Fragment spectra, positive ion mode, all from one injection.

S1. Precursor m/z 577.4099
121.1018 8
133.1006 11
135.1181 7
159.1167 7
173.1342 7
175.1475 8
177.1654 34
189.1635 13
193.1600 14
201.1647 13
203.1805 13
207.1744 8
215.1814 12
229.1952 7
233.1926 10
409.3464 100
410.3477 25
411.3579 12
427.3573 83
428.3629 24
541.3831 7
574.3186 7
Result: Ion formula C34H57O7+; adduct and structure open. Eluted at 414 s.
Peaks:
m/z 121.1018 C9H13+
m/z 133.1006 C10H13+
m/z 135.1181 C10H15+
m/z 159.1167 C12H15+
m/z 175.1475 C13H19+
m/z 177.1654 C13H21+
m/z 189.1635 C14H21+
m/z 193.1600 C13H21O+
m/z 201.1647 C15H21+
m/z 203.1805 C15H23+
m/z 207.1744 C14H23O+
m/z 215.1814 C16H23+
m/z 229.1952 C17H25+
m/z 409.3464 C29H45O+ loss of C5H12O6
m/z 427.3573 C29H47O2+ loss of C5H10O5

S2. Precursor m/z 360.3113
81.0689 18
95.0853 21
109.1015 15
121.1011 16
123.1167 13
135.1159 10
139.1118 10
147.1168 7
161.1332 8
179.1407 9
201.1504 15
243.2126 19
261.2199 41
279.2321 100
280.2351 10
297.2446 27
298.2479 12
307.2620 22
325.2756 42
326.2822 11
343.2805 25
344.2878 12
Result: C20H42NO4+; most likely C20H38O4 as [M+NH4]+. No structure assigned. Eluted at 470 s.
Peaks:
m/z 81.0689 C6H9+
m/z 95.0853 C7H11+
m/z 109.1015 C8H13+
m/z 121.1011 C9H13+
m/z 123.1167 C9H15+
m/z 135.1159 C10H15+
m/z 139.1118 C9H15O+
m/z 147.1168 C11H15+
m/z 161.1332 C12H17+ loss of C8H25NO4
m/z 243.2126 C18H27+ loss of C2H15NO4
m/z 261.2199 C18H29O+ loss of C2H13NO3
m/z 279.2321 C18H31O2+ loss of C2H11NO2
m/z 297.2446 C18H33O3+ loss of C2H9NO
m/z 307.2620 C20H35O2+ loss of 2 H2O + NH3
m/z 325.2756 C20H37O3+ loss of H2O + NH3

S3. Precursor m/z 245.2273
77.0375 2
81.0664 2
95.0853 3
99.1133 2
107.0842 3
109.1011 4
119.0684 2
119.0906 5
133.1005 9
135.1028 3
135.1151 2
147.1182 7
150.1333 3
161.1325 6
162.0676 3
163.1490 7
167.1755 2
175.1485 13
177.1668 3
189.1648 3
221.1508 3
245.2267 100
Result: Ion formula C18H29+; adduct and structure open. Eluted at 587 s.
Peaks:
m/z 77.0375 C6H5+ loss of C12H24
m/z 95.0853 C7H11+ loss of C11H18
m/z 109.1011 C8H13+ loss of C10H16
m/z 133.1005 C10H13+ loss of C8H16
m/z 147.1182 C11H15+ loss of C7H14
m/z 161.1325 C12H17+ loss of C6H12
m/z 163.1490 C12H19+ loss of C6H10
m/z 175.1485 C13H19+ loss of C5H10
m/z 189.1648 C14H21+ loss of C4H8
m/z 245.2267 precursor

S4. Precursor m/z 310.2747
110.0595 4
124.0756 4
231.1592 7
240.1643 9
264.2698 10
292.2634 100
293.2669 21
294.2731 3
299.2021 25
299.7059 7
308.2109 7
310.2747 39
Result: Ion formula C19H36NO2+; adduct and structure open. Eluted at 508 s.
Peaks:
m/z 110.0595 C6H8NO+
m/z 264.2698 C18H34N+ loss of CH2O2
m/z 292.2634 C19H34NO+ loss of H2O
m/z 310.2747 precursor

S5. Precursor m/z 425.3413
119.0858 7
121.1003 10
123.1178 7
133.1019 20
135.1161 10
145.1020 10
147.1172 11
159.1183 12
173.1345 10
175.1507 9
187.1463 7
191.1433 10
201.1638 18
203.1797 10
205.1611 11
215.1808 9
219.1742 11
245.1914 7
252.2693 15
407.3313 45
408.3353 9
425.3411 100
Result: Ion formula C29H45O2+; adduct and structure open. Eluted at 443 s.
Peaks:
m/z 119.0858 C9H11+
m/z 121.1003 C9H13+
m/z 123.1178 C9H15+
m/z 133.1019 C10H13+
m/z 135.1161 C10H15+
m/z 145.1020 C11H13+
m/z 147.1172 C11H15+
m/z 191.1433 C13H19O+
m/z 201.1638 C15H21+
m/z 203.1797 C15H23+
m/z 215.1808 C16H23+
m/z 219.1742 C15H23O+
m/z 245.1914 C17H25O+ loss of C12H20O
m/z 407.3313 C29H43O+ loss of H2O
m/z 425.3411 precursor

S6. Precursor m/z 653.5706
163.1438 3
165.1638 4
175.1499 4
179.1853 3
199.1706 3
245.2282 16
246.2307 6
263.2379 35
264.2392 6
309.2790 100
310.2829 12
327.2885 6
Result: Ion formula C40H77O6+; adduct and structure open. Eluted at 588 s.
Peaks:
m/z 165.1638 C12H21+
m/z 245.2282 C18H29+
m/z 263.2379 C18H31O+
m/z 309.2790 C20H37O2+
m/z 327.2885 C20H39O3+

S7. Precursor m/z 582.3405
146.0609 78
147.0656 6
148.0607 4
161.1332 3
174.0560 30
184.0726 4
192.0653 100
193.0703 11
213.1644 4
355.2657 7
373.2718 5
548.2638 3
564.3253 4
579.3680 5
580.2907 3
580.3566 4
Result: C34H48NO7+; most likely C34H47NO7 as [M+H]+. No structure assigned. Eluted at 381 s.
Chance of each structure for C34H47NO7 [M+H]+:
CC(CCC(=O)O)C1CCC2C3C(O)CC4CC(OC(=O)CC5C(=O)Nc6ccccc65)CCC4(C)C3CC(O)C12C (in silico) (17%)
something else (83%)
Peaks:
m/z 146.0609 C9H8NO+
m/z 174.0560 C10H8NO2+
m/z 192.0653 C10H10NO3+
m/z 355.2657 C24H35O2+
m/z 373.2718 C24H37O3+

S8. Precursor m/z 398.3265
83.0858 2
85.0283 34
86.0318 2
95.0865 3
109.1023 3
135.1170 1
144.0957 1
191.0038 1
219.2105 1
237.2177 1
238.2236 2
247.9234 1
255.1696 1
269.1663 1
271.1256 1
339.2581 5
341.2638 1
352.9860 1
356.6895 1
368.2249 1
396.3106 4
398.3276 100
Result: Ion formula C23H44NO4+; adduct and structure open. Class: Fatty Acyls. Eluted at 441 s.
Peaks:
m/z 83.0858 C6H11+
m/z 85.0283 C4H5O2+
m/z 95.0865 C7H11+
m/z 109.1023 C8H13+
m/z 219.2105 C16H27+ loss of C7H17NO4
m/z 398.3276 precursor

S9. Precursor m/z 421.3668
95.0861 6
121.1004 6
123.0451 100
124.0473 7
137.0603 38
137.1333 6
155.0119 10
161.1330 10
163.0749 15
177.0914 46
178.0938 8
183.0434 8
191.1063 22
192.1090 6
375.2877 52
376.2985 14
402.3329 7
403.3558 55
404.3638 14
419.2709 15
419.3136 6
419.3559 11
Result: C27H49O3+; most likely C27H48O3 as [M+H]+. No structure assigned. Eluted at 628 s.
Peaks:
m/z 95.0861 C7H11+
m/z 121.1004 C9H13+
m/z 123.0451 C7H7O2+
m/z 137.0603 C8H9O2+
m/z 137.1333 C10H17+
m/z 161.1330 C12H17+
m/z 163.0749 C10H11O2+
m/z 177.0914 C11H13O2+
m/z 191.1063 C12H15O2+
m/z 403.3558 C27H47O2+ loss of H2O
m/z 404.3638 C27H48O2+•

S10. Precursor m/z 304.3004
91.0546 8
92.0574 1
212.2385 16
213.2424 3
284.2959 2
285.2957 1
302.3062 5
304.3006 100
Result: [M]+ of C21H38N: Benzododecinium, CCCCCCCCCCCC[N+](C)(C)Cc1ccccc1, or an isomer much like it. Class: Benzene and substituted derivatives. Eluted at 437 s.
Chance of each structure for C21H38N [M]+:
Benzododecinium, CCCCCCCCCCCC[N+](C)(C)Cc1ccccc1 (95%)
something else (5%)
Peaks:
m/z 91.0546 C7H7+
m/z 212.2385 C14H30N+ loss of C7H8
m/z 304.3006 precursor

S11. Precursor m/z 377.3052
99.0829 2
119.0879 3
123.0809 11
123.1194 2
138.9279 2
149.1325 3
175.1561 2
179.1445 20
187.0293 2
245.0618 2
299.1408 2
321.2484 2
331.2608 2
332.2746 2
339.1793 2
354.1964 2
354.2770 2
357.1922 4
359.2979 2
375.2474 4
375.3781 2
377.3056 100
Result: Ion formula C24H41O3+; adduct and structure open. Eluted at 626 s.
Peaks:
m/z 123.0809 C8H11O+
m/z 149.1325 C11H17+
m/z 179.1445 C12H19O+ loss of C12H22O2
m/z 377.3056 precursor

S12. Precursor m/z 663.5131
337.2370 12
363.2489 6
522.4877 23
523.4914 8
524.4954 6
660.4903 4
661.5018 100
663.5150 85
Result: No confident match or formula. Eluted at 664 s.

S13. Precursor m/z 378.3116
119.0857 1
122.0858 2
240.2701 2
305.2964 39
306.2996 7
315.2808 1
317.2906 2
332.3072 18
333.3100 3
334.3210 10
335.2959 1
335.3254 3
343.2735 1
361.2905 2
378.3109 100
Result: C22H40N3O2+; most likely C22H39N3O2 as [M+H]+. No structure assigned. Eluted at 367 s.
Chance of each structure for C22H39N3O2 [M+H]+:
CCCCCCCCCCCCCCCC1NC(C(=O)O)Cc2[nH]cnc21 (in silico) (19%)
something else (81%)
Peaks:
m/z 240.2701 C16H34N+ loss of C6H6N2O2
m/z 305.2964 C20H37N2+ loss of C2H3NO2
m/z 332.3072 C21H38N3+ loss of CH2O2
m/z 334.3210 C21H40N3+ loss of CO2
m/z 378.3109 precursor

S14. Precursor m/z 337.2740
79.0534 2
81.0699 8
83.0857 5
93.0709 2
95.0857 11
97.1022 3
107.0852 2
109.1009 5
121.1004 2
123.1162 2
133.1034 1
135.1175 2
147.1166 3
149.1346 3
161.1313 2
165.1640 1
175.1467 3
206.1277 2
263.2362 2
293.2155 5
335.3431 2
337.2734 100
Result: Ion formula C21H37O3+; adduct and structure open. Eluted at 537 s.
Peaks:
m/z 79.0534 C6H7+
m/z 81.0699 C6H9+
m/z 83.0857 C6H11+
m/z 93.0709 C7H9+
m/z 95.0857 C7H11+
m/z 97.1022 C7H13+
m/z 107.0852 C8H11+
m/z 109.1009 C8H13+
m/z 121.1004 C9H13+
m/z 123.1162 C9H15+
m/z 135.1175 C10H15+
m/z 147.1166 C11H15+ loss of C10H22O3
m/z 165.1640 C12H21+ loss of C9H16O3
m/z 263.2362 C18H31O+ loss of C3H6O2
m/z 337.2734 precursor

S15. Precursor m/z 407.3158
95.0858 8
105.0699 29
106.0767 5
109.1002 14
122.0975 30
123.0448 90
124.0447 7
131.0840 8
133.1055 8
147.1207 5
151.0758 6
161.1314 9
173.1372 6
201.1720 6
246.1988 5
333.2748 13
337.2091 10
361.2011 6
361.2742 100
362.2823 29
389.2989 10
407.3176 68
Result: C25H43O4+; most likely C25H42O4 as [M+H]+. No structure assigned. Eluted at 604 s.
Peaks:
m/z 95.0858 C7H11+
m/z 105.0699 C8H9+
m/z 109.1002 C8H13+
m/z 123.0448 C7H7O2+
m/z 151.0758 C9H11O2+
m/z 161.1314 C12H17+
m/z 361.2742 C23H37O3+ loss of C2H6O
m/z 362.2823 C23H38O3+•
m/z 407.3176 precursor

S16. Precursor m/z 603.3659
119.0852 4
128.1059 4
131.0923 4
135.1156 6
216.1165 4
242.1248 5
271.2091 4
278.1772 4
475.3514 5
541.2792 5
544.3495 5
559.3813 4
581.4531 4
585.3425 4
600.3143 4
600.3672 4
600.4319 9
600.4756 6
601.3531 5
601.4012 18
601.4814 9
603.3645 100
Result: Unassigned. Eluted at 662 s.

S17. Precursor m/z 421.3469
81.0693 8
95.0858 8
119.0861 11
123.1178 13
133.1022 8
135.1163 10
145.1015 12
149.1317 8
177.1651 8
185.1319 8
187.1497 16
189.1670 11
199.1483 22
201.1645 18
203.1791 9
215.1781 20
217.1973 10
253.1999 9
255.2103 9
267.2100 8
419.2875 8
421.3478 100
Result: Ion formula C30H45O+; adduct and structure open. Eluted at 356 s.
Peaks:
m/z 81.0693 C6H9+
m/z 95.0858 C7H11+
m/z 119.0861 C9H11+
m/z 123.1178 C9H15+
m/z 133.1022 C10H13+
m/z 135.1163 C10H15+
m/z 145.1015 C11H13+
m/z 149.1317 C11H17+
m/z 177.1651 C13H21+
m/z 185.1319 C14H17+
m/z 187.1497 C14H19+
m/z 199.1483 C15H19+
m/z 201.1645 C15H21+
m/z 203.1791 C15H23+
m/z 215.1781 C16H23+
m/z 255.2103 C19H27+ loss of C11H18O
m/z 267.2100 C20H27+ loss of C10H18O
m/z 421.3478 precursor

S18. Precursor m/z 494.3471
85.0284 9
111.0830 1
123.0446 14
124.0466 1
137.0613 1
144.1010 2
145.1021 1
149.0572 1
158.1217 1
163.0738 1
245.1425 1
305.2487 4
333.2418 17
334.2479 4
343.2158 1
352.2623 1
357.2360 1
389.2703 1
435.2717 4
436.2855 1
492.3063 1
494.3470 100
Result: Lipid: CAR 21:4;O2 (C28H47NO6, [M+H]+). Eluted at 367 s.
Peaks:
m/z 85.0284 C4H5O2+
m/z 123.0446 C7H7O2+
m/z 144.1010 C7H14NO2+
m/z 305.2487 C20H33O2+ loss of C8H15NO4
m/z 333.2418 C21H33O3+ loss of C7H15NO3
m/z 389.2703 C24H37O4+ loss of C4H11NO2
m/z 435.2717 C25H39O6+ loss of C3H9N
m/z 494.3470 precursor

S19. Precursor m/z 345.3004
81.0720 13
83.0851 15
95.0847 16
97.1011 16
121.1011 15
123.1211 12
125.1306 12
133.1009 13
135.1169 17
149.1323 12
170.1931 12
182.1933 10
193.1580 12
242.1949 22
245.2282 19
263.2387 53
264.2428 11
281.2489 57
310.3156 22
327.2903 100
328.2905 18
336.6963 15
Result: C20H41O4+; most likely C20H40O4 as [M+H]+. No structure assigned. Eluted at 454 s.
Peaks:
m/z 83.0851 C6H11+
m/z 95.0847 C7H11+
m/z 97.1011 C7H13+
m/z 121.1011 C9H13+
m/z 133.1009 C10H13+
m/z 135.1169 C10H15+
m/z 149.1323 C11H17+ loss of C9H24O4
m/z 245.2282 C18H29+ loss of C2H12O4
m/z 263.2387 C18H31O+ loss of C2H10O3
m/z 281.2489 C18H33O2+ loss of C2H8O2
m/z 327.2903 C20H39O3+ loss of H2O

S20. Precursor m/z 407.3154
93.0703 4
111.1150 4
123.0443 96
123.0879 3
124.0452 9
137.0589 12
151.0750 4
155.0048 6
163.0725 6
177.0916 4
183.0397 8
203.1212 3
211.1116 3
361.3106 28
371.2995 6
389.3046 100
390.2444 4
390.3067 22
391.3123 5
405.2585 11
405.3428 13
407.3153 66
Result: C25H43O4+; most likely C25H42O4 as [M+H]+. No structure assigned. Eluted at 553 s.
Chance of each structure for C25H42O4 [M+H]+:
O=C(O)CCCCCCCCCCCCCCCCCCc1cc(O)cc(O)c1 (in silico) (10%)
something else (90%)
Peaks:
m/z 93.0703 C7H9+
m/z 123.0443 C7H7O2+
m/z 137.0589 C8H9O2+
m/z 151.0750 C9H11O2+
m/z 361.3106 C24H41O2+ loss of CH2O2
m/z 389.3046 C25H41O3+ loss of H2O
m/z 407.3153 precursor

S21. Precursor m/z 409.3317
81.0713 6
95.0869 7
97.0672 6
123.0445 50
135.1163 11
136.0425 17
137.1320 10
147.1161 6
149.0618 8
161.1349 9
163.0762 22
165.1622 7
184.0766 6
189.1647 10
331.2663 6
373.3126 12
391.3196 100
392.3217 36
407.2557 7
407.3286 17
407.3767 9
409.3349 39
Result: Ion formula C25H45O4+; adduct and structure open. Eluted at 495 s.
Peaks:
m/z 95.0869 C7H11+
m/z 123.0445 C7H7O2+
m/z 135.1163 C10H15+
m/z 137.1320 C10H17+
m/z 147.1161 C11H15+
m/z 163.0762 C10H11O2+
m/z 189.1647 C14H21+
m/z 373.3126 C25H41O2+ loss of 2 H2O
m/z 391.3196 C25H43O3+ loss of H2O
m/z 409.3349 precursor

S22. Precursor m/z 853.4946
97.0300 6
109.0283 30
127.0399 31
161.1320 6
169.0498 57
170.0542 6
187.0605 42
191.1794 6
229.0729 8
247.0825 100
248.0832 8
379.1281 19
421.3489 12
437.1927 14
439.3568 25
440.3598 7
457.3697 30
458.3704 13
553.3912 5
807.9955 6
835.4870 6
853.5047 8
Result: C45H73O15+; most likely C45H72O15 as [M+H]+. No structure assigned. Eluted at 383 s.
Peaks:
m/z 109.0283 C6H5O2+
m/z 127.0399 C6H7O3+
m/z 161.1320 C12H17+
m/z 169.0498 C8H9O4+
m/z 187.0605 C8H11O5+
m/z 191.1794 C14H23+
m/z 247.0825 C10H15O7+
m/z 421.3489 C30H45O+
m/z 437.1927 C33H25O+
m/z 439.3568 C30H47O2+
m/z 457.3697 C30H49O3+
m/z 835.4870 C45H71O14+ loss of H2O
m/z 853.5047 precursor

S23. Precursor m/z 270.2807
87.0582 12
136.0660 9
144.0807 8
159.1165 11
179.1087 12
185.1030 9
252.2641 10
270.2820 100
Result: No confident match or formula. Eluted at 662 s.

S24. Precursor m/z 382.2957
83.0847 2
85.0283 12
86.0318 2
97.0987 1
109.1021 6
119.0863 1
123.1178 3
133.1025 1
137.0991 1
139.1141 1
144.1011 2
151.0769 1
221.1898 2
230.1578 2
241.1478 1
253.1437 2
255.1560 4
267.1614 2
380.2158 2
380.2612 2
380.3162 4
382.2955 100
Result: Ion formula C22H40NO4+; adduct and structure open. Eluted at 370 s.
Peaks:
m/z 83.0847 C6H11+
m/z 85.0283 C4H5O2+
m/z 109.1021 C8H13+
m/z 119.0863 C9H11+
m/z 123.1178 C9H15+
m/z 133.1025 C10H13+
m/z 144.1011 C7H14NO2+
m/z 221.1898 C15H25O+ loss of C7H15NO3
m/z 253.1437 C14H21O4+ loss of C8H19N
m/z 267.1614 C15H23O4+ loss of C7H17N
m/z 382.2955 precursor

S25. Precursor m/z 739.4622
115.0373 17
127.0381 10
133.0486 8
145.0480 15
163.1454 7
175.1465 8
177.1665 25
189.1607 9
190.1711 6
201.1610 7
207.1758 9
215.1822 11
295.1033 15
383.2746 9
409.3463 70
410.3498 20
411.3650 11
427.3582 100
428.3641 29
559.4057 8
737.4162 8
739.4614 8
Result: Ion formula C40H67O12+; adduct and structure open. Eluted at 375 s.
Peaks:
m/z 127.0381 C6H7O3+
m/z 133.0486 C5H9O4+
m/z 207.1758 C14H23O+
m/z 295.1033 C11H19O9+
m/z 383.2746 C29H35+
m/z 409.3463 C29H45O+
m/z 411.3650 C29H47O+
m/z 427.3582 C29H47O2+
m/z 739.4614 precursor

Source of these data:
Organism or sample type: Mus musculus
Acquired on: maXis
Study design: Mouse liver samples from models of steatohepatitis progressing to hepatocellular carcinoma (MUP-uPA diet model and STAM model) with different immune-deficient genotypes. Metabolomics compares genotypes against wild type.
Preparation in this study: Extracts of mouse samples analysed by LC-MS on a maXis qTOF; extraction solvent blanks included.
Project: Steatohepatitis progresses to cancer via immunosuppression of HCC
